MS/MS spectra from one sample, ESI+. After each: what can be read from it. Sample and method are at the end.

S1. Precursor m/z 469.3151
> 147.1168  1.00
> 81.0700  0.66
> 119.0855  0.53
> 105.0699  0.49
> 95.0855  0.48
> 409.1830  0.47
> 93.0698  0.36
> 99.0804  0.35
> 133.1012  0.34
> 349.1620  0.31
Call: Ion formula probably C26H45O7+. This ion alone may not settle the call. (p = 0.70). RT 5.1 min.
Peak formulas, by exact mass: m/z 81.0700 C6H9+; m/z 93.0698 C7H9+; m/z 95.0855 C7H11+; m/z 99.0804 C6H11O+; m/z 105.0699 C8H9+; m/z 119.0855 C9H11+; m/z 147.1168 C11H15+

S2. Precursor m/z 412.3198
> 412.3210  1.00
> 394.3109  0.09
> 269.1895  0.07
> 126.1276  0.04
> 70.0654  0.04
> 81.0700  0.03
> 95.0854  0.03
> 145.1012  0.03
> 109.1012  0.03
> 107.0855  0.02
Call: The ion is C27H42NO2+. Class: Steroids and steroid derivatives. (p = 1.00). RT 5.1 min.
Peak formulas, by exact mass: m/z 70.0654 C4H8N+; m/z 81.0700 C6H9+; m/z 95.0854 C7H11+; m/z 107.0855 C8H11+; m/z 109.1012 C8H13+; m/z 126.1276 C8H16N+; m/z 145.1012 C11H13+; m/z 269.1895 C19H25O+; m/z 394.3109 C27H40NO+; m/z 412.3210 C27H42NO2+ (precursor)

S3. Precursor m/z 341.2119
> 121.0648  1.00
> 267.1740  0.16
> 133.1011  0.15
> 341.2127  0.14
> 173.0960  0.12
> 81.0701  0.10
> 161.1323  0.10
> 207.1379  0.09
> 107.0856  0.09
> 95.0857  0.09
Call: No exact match. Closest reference: Methandrostenolone, CC12C=CC(=O)C=C1CCC1C2CCC2(C)C1CCC2(C)O ([M+H-H2O]+ 283.2056), shifted by +58.0055 (+C2H2O2). That gives C22H29O3+. The link is tentative. RT 5.2 min.
Peak formulas, by exact mass: m/z 81.0701 C6H9+; m/z 95.0857 C7H11+; m/z 107.0856 C8H11+; m/z 121.0648 C8H9O+; m/z 161.1323 C12H17+; m/z 173.0960 C12H13O+; m/z 207.1379 C13H19O2+; m/z 341.2127 C22H29O3+ (precursor)

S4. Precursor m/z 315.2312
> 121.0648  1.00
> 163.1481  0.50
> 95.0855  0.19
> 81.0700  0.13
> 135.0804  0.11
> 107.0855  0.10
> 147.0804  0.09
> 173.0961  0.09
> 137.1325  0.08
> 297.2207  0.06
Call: Level 3: related to the [M+H]+ ion of Methandrostenolone, CC12C=CC(=O)C=C1CCC1C2CCC2(C)C1CCC2(C)O, with +CH2 (+14.0157 Da). That gives C21H30O2 ([M+H]+). Probably one more CH2 (methylated form or homolog); the site is not known. RT 5.2 min.
Peak formulas, by exact mass: m/z 81.0700 C6H9+; m/z 95.0855 C7H11+; m/z 107.0855 C8H11+; m/z 121.0648 C8H9O+; m/z 135.0804 C9H11O+; m/z 137.1325 C10H17+; m/z 147.0804 C10H11O+; m/z 163.1481 C12H19+; m/z 173.0961 C12H13O+; m/z 297.2207 C21H29O+

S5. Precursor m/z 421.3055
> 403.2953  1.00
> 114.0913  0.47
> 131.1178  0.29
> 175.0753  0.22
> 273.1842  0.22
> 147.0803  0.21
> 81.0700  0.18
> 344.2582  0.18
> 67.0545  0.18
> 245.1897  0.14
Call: Likely formula C24H40N2O4 ([M+H]+, ion C24H41N2O4+). (p = 0.83). RT 5.3 min.
Peak formulas, by exact mass: m/z 67.0545 C5H7+; m/z 81.0700 C6H9+; m/z 114.0913 C6H12NO+; m/z 131.1178 C6H15N2O+; m/z 147.0803 C10H11O+; m/z 175.0753 C11H11O2+; m/z 245.1897 C17H25O+; m/z 273.1842 C18H25O2+; m/z 344.2582 C22H34NO2+; m/z 403.2953 C24H39N2O3+

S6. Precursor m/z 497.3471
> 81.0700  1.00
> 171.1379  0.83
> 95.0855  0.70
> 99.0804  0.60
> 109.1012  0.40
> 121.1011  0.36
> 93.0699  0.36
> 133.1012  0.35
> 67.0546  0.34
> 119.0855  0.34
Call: The ion is C28H49O7+. This ion alone may not settle the call. (p = 0.93). RT 5.4 min.
Peak formulas, by exact mass: m/z 67.0546 C5H7+; m/z 81.0700 C6H9+; m/z 93.0699 C7H9+; m/z 95.0855 C7H11+; m/z 99.0804 C6H11O+; m/z 109.1012 C8H13+; m/z 119.0855 C9H11+; m/z 171.1379 C10H19O2+

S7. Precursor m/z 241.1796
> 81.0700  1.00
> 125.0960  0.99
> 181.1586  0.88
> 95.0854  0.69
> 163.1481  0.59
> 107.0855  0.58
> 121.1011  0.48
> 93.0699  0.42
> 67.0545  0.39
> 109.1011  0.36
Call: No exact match. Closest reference: FA 18:2;O ([M+H]+ 297.2424), shifted by -56.0626 (-C4H8). That gives C14H24O3 ([M+H]+). Probably C4H8 fewer (shorter chain); the site is not known. The formula is firmer than the structure. RT 5.4 min.
Peak formulas, by exact mass: m/z 67.0545 C5H7+; m/z 81.0700 C6H9+; m/z 93.0699 C7H9+; m/z 95.0854 C7H11+; m/z 107.0855 C8H11+; m/z 109.1011 C8H13+; m/z 125.0960 C8H13O+; m/z 163.1481 C12H19+

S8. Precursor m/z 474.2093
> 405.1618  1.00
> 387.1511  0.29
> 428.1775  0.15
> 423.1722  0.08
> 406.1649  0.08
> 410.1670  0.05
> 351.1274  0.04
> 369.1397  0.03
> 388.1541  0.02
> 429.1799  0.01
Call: No confident match or formula. RT 5.5 min.

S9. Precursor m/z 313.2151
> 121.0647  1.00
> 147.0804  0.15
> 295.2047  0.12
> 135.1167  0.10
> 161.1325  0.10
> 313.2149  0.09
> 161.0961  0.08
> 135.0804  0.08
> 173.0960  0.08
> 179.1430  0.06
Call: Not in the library, but it fragments like 17alpha-Ethinylestradiol-3-methylether (C#CC1(O)CCC2C3CCc4cc(OC)ccc4C3CCC21C) offset by +2.0157 = +H2. Formula C21H28O2, [M+H]+. Suggests two more hydrogens (a reduced form). Treat the relationship as a lead only. RT 5.6 min.
Peak formulas, by exact mass: m/z 121.0647 C8H9O+; m/z 135.0804 C9H11O+; m/z 135.1167 C10H15+; m/z 147.0804 C10H11O+; m/z 161.0961 C11H13O+; m/z 161.1325 C12H17+; m/z 173.0960 C12H13O+; m/z 295.2047 C21H27O+; m/z 313.2149 C21H29O2+ (precursor)

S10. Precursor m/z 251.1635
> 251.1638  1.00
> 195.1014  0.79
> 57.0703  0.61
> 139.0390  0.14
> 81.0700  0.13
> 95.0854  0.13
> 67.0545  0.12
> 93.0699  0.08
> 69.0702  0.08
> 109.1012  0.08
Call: The ion is C15H23O3+. (p = 1.00). RT 5.6 min.
Peak formulas, by exact mass: m/z 57.0703 C4H9+; m/z 67.0545 C5H7+; m/z 69.0702 C5H9+; m/z 81.0700 C6H9+; m/z 93.0699 C7H9+; m/z 95.0854 C7H11+; m/z 109.1012 C8H13+; m/z 139.0390 C7H7O3+; m/z 195.1014 C11H15O3+; m/z 251.1638 C15H23O3+ (precursor)

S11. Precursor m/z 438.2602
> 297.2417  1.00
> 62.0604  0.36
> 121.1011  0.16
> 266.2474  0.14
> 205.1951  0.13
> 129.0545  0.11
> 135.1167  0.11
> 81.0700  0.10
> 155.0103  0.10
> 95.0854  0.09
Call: lysophosphatidylethanolamine; LPE 15:1; C20H40NO7P; [M+H]+. RT 5.6 min.
Peak formulas, by exact mass: m/z 62.0604 C2H8NO+; m/z 81.0700 C6H9+; m/z 95.0854 C7H11+; m/z 129.0545 C6H9O3+; m/z 135.1167 C10H15+; m/z 155.0103 C3H8O5P+; m/z 205.1951 C15H25+; m/z 266.2474 C17H32NO+; m/z 297.2417 C18H33O3+

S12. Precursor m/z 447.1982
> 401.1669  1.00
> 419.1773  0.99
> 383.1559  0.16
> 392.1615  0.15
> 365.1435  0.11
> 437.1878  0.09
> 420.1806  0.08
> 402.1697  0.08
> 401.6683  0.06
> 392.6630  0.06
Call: Unknown. RT 5.7 min.

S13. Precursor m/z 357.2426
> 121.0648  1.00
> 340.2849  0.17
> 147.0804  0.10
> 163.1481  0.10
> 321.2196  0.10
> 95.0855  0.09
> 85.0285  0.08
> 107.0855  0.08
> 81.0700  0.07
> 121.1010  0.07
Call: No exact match. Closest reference: Methandrostenolone, CC12C=CC(=O)C=C1CCC1C2CCC2(C)C1CCC2(C)O ([M+H]+ 301.2162), shifted by +56.0262 (+C3H4O). Formula C23H32O3, [M+H]+. The formula is firmer than the structure. RT 5.8 min.
Peak formulas, by exact mass: m/z 81.0700 C6H9+; m/z 95.0855 C7H11+; m/z 107.0855 C8H11+; m/z 121.0648 C8H9O+; m/z 147.0804 C10H11O+; m/z 163.1481 C12H19+

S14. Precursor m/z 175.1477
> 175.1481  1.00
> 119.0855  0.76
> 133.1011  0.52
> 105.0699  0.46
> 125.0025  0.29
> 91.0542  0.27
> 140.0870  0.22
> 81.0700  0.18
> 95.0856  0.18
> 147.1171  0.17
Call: The ion is C13H19+. (p = 1.00). RT 5.8 min.
Peak formulas, by exact mass: m/z 81.0700 C6H9+; m/z 91.0542 C7H7+; m/z 95.0856 C7H11+; m/z 105.0699 C8H9+; m/z 119.0855 C9H11+; m/z 147.1171 C11H15+; m/z 175.1481 C13H19+ (precursor)
Structure candidates for C13H20O [M+H-H2O]+, most likely first: 2,5,5-trimethyl-1,3,6,7-tetrahydronaphthalen-2-ol, CC1(O)CC=C2C(=CCCC2(C)C)C1 0.08; 1,4,4,7a-tetramethyl-2,4,5,7a-tetrahydro-1H-inden-2-ol, CC1C(O)C=C2C(C)(C)CC=CC21C 0.04; none of these 0.88

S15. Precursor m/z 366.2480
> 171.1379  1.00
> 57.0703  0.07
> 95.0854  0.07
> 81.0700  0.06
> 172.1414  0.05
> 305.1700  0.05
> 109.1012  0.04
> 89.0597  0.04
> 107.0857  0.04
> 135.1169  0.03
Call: The ion is C17H36NO7+. This ion alone may not settle the call. (p = 0.94). RT 5.8 min.
Peak formulas, by exact mass: m/z 57.0703 C4H9+; m/z 81.0700 C6H9+; m/z 95.0854 C7H11+; m/z 109.1012 C8H13+; m/z 171.1379 C10H19O2+

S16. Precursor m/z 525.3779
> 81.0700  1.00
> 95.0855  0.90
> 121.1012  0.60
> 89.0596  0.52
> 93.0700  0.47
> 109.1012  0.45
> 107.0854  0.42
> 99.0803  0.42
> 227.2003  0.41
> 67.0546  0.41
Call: Ion formula probably C30H53O7+. (p = 0.74). RT 5.9 min.
Peak formulas, by exact mass: m/z 67.0546 C5H7+; m/z 81.0700 C6H9+; m/z 93.0700 C7H9+; m/z 95.0855 C7H11+; m/z 99.0803 C6H11O+; m/z 107.0854 C8H11+; m/z 109.1012 C8H13+; m/z 227.2003 C14H27O2+
Structure candidates for C30H52O7 [M+H]+, most likely first: Cubensic acid, CCC(C)CC(C=C(C)C(O)C(C)C=CC(O)C(C)C=CC(O)C(C)C=C(C)C(O)C(C)C(=O)O)CO 0.10; none of these 0.90

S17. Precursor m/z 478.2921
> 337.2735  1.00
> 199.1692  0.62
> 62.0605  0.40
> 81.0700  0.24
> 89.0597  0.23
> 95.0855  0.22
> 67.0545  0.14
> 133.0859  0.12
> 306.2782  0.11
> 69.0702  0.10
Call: Level 3: LPE 18:2 | C23H44NO7P | [M+H]+. RT 6.0 min.
Peak formulas, by exact mass: m/z 62.0605 C2H8NO+; m/z 67.0545 C5H7+; m/z 69.0702 C5H9+; m/z 81.0700 C6H9+; m/z 89.0597 C4H9O2+; m/z 95.0855 C7H11+; m/z 199.1692 C12H23O2+; m/z 306.2782 C20H36NO+; m/z 337.2735 C21H37O3+

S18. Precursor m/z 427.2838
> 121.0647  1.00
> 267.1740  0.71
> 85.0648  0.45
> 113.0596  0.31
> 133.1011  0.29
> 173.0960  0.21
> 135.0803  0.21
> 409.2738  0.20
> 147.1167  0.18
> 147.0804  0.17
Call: Likely formula C27H38O4 ([M+H]+, ion C27H39O4+). Class: Steroids and steroid derivatives. (p = 0.95). RT 6.0 min.
Peak formulas, by exact mass: m/z 85.0648 C5H9O+; m/z 113.0596 C6H9O2+; m/z 121.0647 C8H9O+; m/z 135.0803 C9H11O+; m/z 147.0804 C10H11O+; m/z 147.1167 C11H15+; m/z 173.0960 C12H13O+; m/z 267.1740 C19H23O+; m/z 409.2738 C27H37O3+

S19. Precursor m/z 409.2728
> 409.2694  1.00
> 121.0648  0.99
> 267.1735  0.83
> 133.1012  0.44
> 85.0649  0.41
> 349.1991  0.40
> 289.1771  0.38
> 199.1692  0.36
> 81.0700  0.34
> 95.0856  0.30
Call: Not annotated. RT 6.0 min.

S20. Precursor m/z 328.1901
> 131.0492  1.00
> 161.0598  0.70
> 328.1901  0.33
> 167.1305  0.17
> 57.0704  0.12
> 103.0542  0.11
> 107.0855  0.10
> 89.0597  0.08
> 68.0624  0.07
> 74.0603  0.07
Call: The ion is C20H26NO3+. Class: Benzodioxoles. (p = 1.00). RT 6.1 min.
Peak formulas, by exact mass: m/z 57.0704 C4H9+; m/z 74.0603 C3H8NO+; m/z 103.0542 C8H7+; m/z 107.0855 C8H11+; m/z 131.0492 C9H7O+; m/z 161.0598 C10H9O2+; m/z 328.1901 C20H26NO3+ (precursor)

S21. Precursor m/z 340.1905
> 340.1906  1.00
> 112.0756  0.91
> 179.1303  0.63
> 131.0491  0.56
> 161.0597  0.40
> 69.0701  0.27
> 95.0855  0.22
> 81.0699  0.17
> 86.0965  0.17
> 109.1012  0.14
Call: The ion is C21H26NO3+. Class: Benzodioxoles. (p = 0.99). RT 6.3 min.
Peak formulas, by exact mass: m/z 69.0701 C5H9+; m/z 81.0699 C6H9+; m/z 86.0965 C5H12N+; m/z 95.0855 C7H11+; m/z 109.1012 C8H13+; m/z 112.0756 C6H10NO+; m/z 131.0491 C9H7O+; m/z 161.0597 C10H9O2+; m/z 179.1303 C11H17NO+•; m/z 340.1906 C21H26NO3+ (precursor)

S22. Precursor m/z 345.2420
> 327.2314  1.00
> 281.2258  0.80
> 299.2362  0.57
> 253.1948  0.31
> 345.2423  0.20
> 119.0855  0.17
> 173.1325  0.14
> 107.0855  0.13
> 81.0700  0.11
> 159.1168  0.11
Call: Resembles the [M+H-H2O]+ spectrum of a known compound (CC1(C(=O)O)CCCC2(C)C1CCC13CC(CCC21)C1(CO)OC31, m/z 317.2111); the precursor differs by +C2H4. Ion formula C22H33O3+. The scaffold is a hypothesis. RT 6.5 min.
Peak formulas, by exact mass: m/z 81.0700 C6H9+; m/z 107.0855 C8H11+; m/z 119.0855 C9H11+; m/z 159.1168 C12H15+; m/z 173.1325 C13H17+; m/z 253.1948 C19H25+; m/z 281.2258 C21H29+; m/z 299.2362 C21H31O+; m/z 327.2314 C22H31O2+; m/z 345.2423 C22H33O3+ (precursor)

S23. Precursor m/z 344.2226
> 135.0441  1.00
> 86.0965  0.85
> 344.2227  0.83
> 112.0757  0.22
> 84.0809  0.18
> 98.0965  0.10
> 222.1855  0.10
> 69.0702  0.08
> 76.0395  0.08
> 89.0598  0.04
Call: Putatively Piperolein B (C21H29NO3, [M+H]+): O=C(CCCCCCC=Cc1ccc2c(c1)OCO2)N1CCCCC1. RT 6.6 min.
Peak formulas, by exact mass: m/z 69.0702 C5H9+; m/z 84.0809 C5H10N+ tetrahydropyridinium (piperidine type); m/z 86.0965 C5H12N+; m/z 98.0965 C6H12N+; m/z 112.0757 C6H10NO+; m/z 135.0441 C8H7O2+; m/z 222.1855 C14H24NO+; m/z 344.2227 C21H30NO3+ (precursor)

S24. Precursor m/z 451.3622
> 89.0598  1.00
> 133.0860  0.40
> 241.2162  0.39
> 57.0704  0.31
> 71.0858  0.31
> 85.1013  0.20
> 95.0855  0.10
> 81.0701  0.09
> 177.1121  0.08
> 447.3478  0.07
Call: Likely formula C24H50O7 ([M+H]+, ion C24H51O7+). Class: Organooxygen compounds. (p = 0.93). RT 7.0 min.
Peak formulas, by exact mass: m/z 57.0704 C4H9+; m/z 71.0858 C5H11+; m/z 81.0701 C6H9+; m/z 85.1013 C6H13+; m/z 95.0855 C7H11+; m/z 241.2162 C15H29O2+
Structure candidates for C24H50O7 [M+H]+, most likely first: Hexaethylene glycol monododecyl ether, CCCCCCCCCCCCOCCOCCOCCOCCOCCOCCO 0.26; none of these 0.74

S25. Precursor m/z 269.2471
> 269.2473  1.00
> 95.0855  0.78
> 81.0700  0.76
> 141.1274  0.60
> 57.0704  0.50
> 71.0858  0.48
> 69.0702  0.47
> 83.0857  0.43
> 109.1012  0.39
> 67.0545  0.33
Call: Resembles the [M+H]+ spectrum of FA 18:1 (m/z 283.2632); the precursor differs by -CH2. Formula C17H32O2, [M+H]+. Most simply one CH2 fewer (demethylated form or lower homolog), position undetermined. The link is tentative. RT 7.1 min.
Peak formulas, by exact mass: m/z 57.0704 C4H9+; m/z 67.0545 C5H7+; m/z 69.0702 C5H9+; m/z 71.0858 C5H11+; m/z 81.0700 C6H9+; m/z 83.0857 C6H11+; m/z 95.0855 C7H11+; m/z 109.1012 C8H13+; m/z 141.1274 C9H17O+; m/z 269.2473 C17H33O2+ (precursor)

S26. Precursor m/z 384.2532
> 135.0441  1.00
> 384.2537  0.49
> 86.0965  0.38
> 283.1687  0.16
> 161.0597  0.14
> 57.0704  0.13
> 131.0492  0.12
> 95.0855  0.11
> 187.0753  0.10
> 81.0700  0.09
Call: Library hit: guineensine; C24H33NO3; [M+H]+; CC(C)CNC(=O)C=CC=CCCCCCCC=Cc1ccc2c(c1)OCO2. Chain, branch and double-bond positions are not determined. Belongs to Benzodioxoles. RT 7.3 min.
Peak formulas, by exact mass: m/z 57.0704 C4H9+; m/z 81.0700 C6H9+; m/z 86.0965 C5H12N+; m/z 95.0855 C7H11+; m/z 131.0492 C9H7O+; m/z 135.0441 C8H7O2+; m/z 161.0597 C10H9O2+; m/z 187.0753 C12H11O2+; m/z 283.1687 C19H23O2+; m/z 384.2537 C24H34NO3+ (precursor)

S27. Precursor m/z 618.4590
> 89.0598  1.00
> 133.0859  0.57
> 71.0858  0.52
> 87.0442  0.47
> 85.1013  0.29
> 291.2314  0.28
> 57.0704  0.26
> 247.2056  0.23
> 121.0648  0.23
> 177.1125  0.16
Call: Level 3: related to the [M+NH4]+ ion of Nonoxynol-9, CCCCCCCCCc1ccc(OCCOCCOCCOCCOCCOCCOCCOCCOCCO)cc1, with -O (-15.9949 Da). So [M+NH4]+ of C33H60O9. Most simply one oxygen fewer (a deoxy form), position undetermined. The formula is firmer than the structure. RT 7.3 min.
Peak formulas, by exact mass: m/z 57.0704 C4H9+; m/z 71.0858 C5H11+; m/z 85.1013 C6H13+; m/z 87.0442 C4H7O2+; m/z 121.0648 C8H9O+; m/z 247.2056 C17H27O+; m/z 291.2314 C19H31O2+

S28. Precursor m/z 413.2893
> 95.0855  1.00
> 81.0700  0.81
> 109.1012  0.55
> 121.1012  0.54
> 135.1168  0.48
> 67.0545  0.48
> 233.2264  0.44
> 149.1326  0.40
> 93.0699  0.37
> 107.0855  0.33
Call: Not annotated. RT 7.3 min.

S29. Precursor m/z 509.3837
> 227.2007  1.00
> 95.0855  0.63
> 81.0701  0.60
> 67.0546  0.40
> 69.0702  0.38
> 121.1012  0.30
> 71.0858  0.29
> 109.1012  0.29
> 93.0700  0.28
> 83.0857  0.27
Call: Likely formula C30H52O6 ([M+H]+, ion C30H53O6+). (p = 0.93). RT 7.3 min.
Peak formulas, by exact mass: m/z 67.0546 C5H7+; m/z 69.0702 C5H9+; m/z 71.0858 C5H11+; m/z 81.0701 C6H9+; m/z 83.0857 C6H11+; m/z 93.0700 C7H9+; m/z 95.0855 C7H11+; m/z 109.1012 C8H13+; m/z 227.2007 C14H27O2+

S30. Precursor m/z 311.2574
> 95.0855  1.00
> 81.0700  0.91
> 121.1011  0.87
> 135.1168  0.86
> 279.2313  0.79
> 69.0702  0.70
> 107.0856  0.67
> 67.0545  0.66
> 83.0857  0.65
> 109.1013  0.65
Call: The ion is C19H35O3+. (p = 1.00). RT 7.7 min.
Peak formulas, by exact mass: m/z 67.0545 C5H7+; m/z 69.0702 C5H9+; m/z 81.0700 C6H9+; m/z 83.0857 C6H11+; m/z 95.0855 C7H11+; m/z 107.0856 C8H11+; m/z 109.1013 C8H13+; m/z 135.1168 C10H15+; m/z 279.2313 C18H31O2+

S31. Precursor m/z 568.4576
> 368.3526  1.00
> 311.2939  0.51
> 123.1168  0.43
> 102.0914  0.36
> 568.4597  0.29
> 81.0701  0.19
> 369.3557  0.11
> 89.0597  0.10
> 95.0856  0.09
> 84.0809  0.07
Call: Likely formula C33H61NO6 ([M+H]+, ion C33H62NO6+). Class: Fatty Acyls. (p = 0.94). RT 8.1 min.
Peak formulas, by exact mass: m/z 81.0701 C6H9+; m/z 84.0809 C5H10N+; m/z 95.0856 C7H11+; m/z 102.0914 C5H12NO+; m/z 123.1168 C9H15+; m/z 311.2939 C20H39O2+; m/z 368.3526 C23H46NO2+; m/z 568.4597 C33H62NO6+ (precursor)
Structure candidates for C33H61NO6 [M+H]+, most likely first: CCCCCCCCCCCCCCCCCC(=O)OCCN1C(C)(C)CC(OC(=O)CCC(=O)O)CC1(C)C (in silico) 0.22; none of these 0.78

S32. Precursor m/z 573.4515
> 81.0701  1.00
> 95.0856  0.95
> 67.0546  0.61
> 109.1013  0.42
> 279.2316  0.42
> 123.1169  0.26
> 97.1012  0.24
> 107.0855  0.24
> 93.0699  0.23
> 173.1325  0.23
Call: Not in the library, but it fragments like 4,5,9,9,13,20,20-heptamethyl-24-oxahexacyclo[17.3.2.0<1,18>.0<4,17>.0<5,14>.0< 8,13>]tetracos-10-yl acetate (CC(=O)OC1CCC2(C)C(CCC3(C)C2CCC2C4C5OCC4(CCC5(C)C)CCC23C)C1(C)C) offset by +88.0524 = +C4H8O2. Formula C36H60O5, [M+H]+. Treat the relationship as a lead only. RT 8.5 min.
Peak formulas, by exact mass: m/z 67.0546 C5H7+; m/z 81.0701 C6H9+; m/z 93.0699 C7H9+; m/z 95.0856 C7H11+; m/z 97.1012 C7H13+; m/z 107.0855 C8H11+; m/z 109.1013 C8H13+; m/z 123.1169 C9H15+; m/z 279.2316 C18H31O2+

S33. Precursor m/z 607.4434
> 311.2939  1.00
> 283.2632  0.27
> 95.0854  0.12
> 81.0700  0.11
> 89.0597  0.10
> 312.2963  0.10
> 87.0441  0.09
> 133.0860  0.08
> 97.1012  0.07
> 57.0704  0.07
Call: The ion is C32H63O10+. (p = 0.95). RT 8.6 min.
Peak formulas, by exact mass: m/z 57.0704 C4H9+; m/z 81.0700 C6H9+; m/z 87.0441 C4H7O2+; m/z 89.0597 C4H9O2+; m/z 95.0854 C7H11+; m/z 97.1012 C7H13+; m/z 283.2632 C18H35O2+; m/z 311.2939 C20H39O2+

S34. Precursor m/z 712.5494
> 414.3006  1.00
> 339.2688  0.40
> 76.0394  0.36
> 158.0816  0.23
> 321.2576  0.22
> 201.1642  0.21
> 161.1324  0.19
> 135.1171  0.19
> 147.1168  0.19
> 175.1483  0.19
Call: Likely formula C44H73NO6 ([M+H]+, ion C44H74NO6+). Class: Steroids and steroid derivatives. (p = 0.91). RT 9.0 min.
Peak formulas, by exact mass: m/z 76.0394 C2H6NO2+; m/z 135.1171 C10H15+; m/z 147.1168 C11H15+; m/z 158.0816 C7H12NO3+; m/z 161.1324 C12H17+; m/z 175.1483 C13H19+; m/z 201.1642 C15H21+; m/z 321.2576 C24H33+; m/z 339.2688 C24H35O+; m/z 414.3006 C26H40NO3+
Structure candidates for C44H73NO6 [M+H]+, most likely first: CCCCCC=CCC=CCCCCCCCC(=O)OC1CCC2(C)C(CCC3C2CC(O)C2(C)C(C(C)CCC(=O)NCC(=O)O)CCC32)C1 0.44; none of these 0.56

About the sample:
Organism: Homo sapiens
Acquired on: Q Exactive
Study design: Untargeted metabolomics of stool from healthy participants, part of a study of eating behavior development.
Clinical group: healthy
Extract: ethanol-water (9:1)
Material: stool
Method: C18 RP-UHPLC, Q Exactive, positive mode
Data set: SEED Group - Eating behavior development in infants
Keywords: Metabolomics
Repository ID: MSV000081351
